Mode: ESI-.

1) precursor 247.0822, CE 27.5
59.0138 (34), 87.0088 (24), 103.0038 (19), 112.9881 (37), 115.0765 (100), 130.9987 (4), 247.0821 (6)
C10H15O7-; most likely C10H16O7 as [M-H]-. No structure assigned. (p = 1.00).

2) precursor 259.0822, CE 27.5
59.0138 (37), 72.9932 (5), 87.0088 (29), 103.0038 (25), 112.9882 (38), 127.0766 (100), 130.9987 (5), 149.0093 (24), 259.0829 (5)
C11H15O7-; most likely C11H16O7 as [M-H]-. No structure assigned. (p = 0.99).

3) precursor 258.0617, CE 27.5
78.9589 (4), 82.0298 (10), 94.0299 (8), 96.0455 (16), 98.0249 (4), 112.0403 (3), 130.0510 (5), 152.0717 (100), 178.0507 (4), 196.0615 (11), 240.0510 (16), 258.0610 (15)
C10H12NO7-; most likely C10H13NO7 as [M-H]-. No structure assigned. (p = 0.98).

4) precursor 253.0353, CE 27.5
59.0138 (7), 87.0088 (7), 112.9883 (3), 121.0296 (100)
C11H9O7-; most likely C11H10O7 as [M-H]-. No structure assigned. Class: Benzene and substituted derivatives. (p = 0.99).
Possible structures for C11H10O7 [M-H]- (probability): Benzoyl meso-tartaric acid, O=C(OC(C(=O)O)C(O)C(=O)O)c1ccccc1, p=0.40; 4-benzoyloxy-2,3-dihydroxy-4-oxobutanoic acid, O=C(OC(=O)C(O)C(O)C(=O)O)c1ccccc1, p=0.04; none of these, p=0.56

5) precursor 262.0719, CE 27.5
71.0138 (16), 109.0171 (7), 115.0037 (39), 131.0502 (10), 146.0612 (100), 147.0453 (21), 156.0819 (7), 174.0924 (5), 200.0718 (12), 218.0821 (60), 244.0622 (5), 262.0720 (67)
The ion is C13H12NO5-. (p = 1.00).

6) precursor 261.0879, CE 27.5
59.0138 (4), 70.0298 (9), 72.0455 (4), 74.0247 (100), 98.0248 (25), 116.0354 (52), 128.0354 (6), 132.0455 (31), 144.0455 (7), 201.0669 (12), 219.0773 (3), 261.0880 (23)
The ion is C13H13N2O4-. (p = 1.00).

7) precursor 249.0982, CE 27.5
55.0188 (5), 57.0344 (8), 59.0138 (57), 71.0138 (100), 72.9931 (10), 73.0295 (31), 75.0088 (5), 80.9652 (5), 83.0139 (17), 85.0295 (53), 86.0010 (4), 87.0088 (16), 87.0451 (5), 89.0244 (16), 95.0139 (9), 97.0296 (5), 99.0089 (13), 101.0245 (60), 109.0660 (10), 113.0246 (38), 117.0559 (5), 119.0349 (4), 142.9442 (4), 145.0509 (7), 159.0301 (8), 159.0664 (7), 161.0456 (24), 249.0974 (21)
C10H17O7-; most likely C10H18O7 as [M-H]-. No structure assigned. (p = 0.98).

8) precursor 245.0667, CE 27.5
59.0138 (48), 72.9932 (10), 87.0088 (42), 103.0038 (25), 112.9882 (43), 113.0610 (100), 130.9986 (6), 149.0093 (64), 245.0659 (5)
C10H13O7-; most likely C10H14O7 as [M-H]-. No structure assigned. (p = 0.99).
Possible structures for C10H14O7 [M-H]- (probability): CCCC=CC(=O)OC(C(=O)O)C(O)C(=O)O (in silico), p=0.11; none of these, p=0.89

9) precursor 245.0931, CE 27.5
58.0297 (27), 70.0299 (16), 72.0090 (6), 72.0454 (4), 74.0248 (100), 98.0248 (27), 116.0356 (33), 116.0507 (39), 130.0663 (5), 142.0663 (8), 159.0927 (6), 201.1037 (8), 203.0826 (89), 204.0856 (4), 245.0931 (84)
Level 2: N-Acetyltryptophan | C13H14N2O3 | [M-H]- | CC(=O)NC(Cc1c[nH]c2ccccc12)C(=O)O. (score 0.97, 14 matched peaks).

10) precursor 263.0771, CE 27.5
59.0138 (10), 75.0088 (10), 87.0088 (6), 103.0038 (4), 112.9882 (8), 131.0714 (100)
C10H15O8-; most likely C10H16O8 as [M-H]-. No structure assigned. (p = 0.99).

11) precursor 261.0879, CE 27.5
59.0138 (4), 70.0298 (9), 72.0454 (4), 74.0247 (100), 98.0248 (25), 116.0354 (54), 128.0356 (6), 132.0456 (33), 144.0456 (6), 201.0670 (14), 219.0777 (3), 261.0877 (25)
The ion is C13H13N2O4-. (p = 1.00).

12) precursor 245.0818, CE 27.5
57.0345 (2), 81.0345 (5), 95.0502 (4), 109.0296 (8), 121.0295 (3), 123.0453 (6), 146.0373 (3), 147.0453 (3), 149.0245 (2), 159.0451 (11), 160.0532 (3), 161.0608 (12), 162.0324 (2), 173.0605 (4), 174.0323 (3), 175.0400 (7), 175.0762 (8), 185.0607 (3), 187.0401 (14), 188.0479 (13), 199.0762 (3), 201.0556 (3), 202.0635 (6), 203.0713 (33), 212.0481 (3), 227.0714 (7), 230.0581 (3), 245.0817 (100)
The ion is C14H13O4-. (p = 1.00).

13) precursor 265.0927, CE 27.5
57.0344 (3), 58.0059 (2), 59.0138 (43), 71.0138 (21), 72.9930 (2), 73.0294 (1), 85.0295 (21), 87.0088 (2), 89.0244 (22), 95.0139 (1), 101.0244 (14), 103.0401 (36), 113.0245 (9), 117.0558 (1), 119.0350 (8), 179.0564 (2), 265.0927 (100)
C10H17O8-; most likely C10H18O8 as [M-H]-. No structure assigned. Class: Organooxygen compounds. (p = 0.99).
Possible structures for C10H18O8 [M-H]- (probability): CC(C)(OC1OC(CO)C(O)C(O)C1O)C(=O)O, p=0.23; none of these, p=0.77

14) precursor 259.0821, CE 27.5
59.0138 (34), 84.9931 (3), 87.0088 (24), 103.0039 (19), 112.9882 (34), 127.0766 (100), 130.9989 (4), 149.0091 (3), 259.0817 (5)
C11H15O7-; most likely C11H16O7 as [M-H]-. No structure assigned. (p = 0.99).

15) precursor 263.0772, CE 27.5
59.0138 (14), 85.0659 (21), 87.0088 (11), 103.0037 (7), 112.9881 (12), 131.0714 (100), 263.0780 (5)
C10H15O8-; most likely C10H16O8 as [M-H]-. No structure assigned. (p = 0.99).

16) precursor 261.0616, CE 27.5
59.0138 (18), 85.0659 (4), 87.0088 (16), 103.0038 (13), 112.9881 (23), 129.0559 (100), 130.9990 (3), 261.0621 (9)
C10H13O8-; most likely C10H14O8 as [M-H]-. No structure assigned. (p = 0.96).

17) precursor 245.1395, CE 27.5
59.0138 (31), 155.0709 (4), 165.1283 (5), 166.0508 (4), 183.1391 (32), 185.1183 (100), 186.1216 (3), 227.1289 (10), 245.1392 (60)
The ion is C12H21O5-. Class: Hydroxy acids and derivatives. (p = 1.00).

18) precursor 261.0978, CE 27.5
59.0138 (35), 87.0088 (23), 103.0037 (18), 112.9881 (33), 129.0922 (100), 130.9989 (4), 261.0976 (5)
C11H17O7-; most likely C11H18O7 as [M-H]-. No structure assigned. (p = 0.99).

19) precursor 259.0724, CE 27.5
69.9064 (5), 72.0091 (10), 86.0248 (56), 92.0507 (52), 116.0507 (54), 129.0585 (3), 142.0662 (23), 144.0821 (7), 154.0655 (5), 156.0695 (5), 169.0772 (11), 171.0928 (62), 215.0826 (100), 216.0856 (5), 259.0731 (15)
The ion is C13H11N2O4-. Class: Harmala alkaloids. (p = 1.00).

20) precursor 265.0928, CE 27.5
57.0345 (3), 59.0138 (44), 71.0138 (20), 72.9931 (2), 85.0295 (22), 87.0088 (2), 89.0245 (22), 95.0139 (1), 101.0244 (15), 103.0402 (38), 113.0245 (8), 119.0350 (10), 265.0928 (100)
C10H17O8-; most likely C10H18O8 as [M-H]-. No structure assigned. Class: Organooxygen compounds. (p = 0.99).
Possible structures for C10H18O8 [M-H]- (probability): CC(C)(OC1OC(CO)C(O)C(O)C1O)C(=O)O, p=0.23; none of these, p=0.77

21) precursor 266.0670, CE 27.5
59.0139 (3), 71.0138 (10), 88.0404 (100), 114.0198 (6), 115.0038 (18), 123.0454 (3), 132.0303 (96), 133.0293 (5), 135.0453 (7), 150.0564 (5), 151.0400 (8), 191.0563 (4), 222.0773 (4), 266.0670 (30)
C12H12NO6-; most likely C12H13NO6 as [M-H]-. No structure assigned. (p = 1.00).
Possible structures for C12H13NO6 [M-H]- (probability): 2-[[2-(4-hydroxyphenyl)acetyl]amino]butanedioic acid, O=C(O)CC(NC(=O)Cc1ccc(O)cc1)C(=O)O (in silico), p=0.22; none of these, p=0.78

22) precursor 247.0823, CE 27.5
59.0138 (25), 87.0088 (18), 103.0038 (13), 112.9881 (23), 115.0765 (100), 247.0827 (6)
C10H15O7-; most likely C10H16O7 as [M-H]-. No structure assigned. (p = 1.00).

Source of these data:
Study organism: Tamarindus indica
Mass spectrometer: Q Exactive
Project: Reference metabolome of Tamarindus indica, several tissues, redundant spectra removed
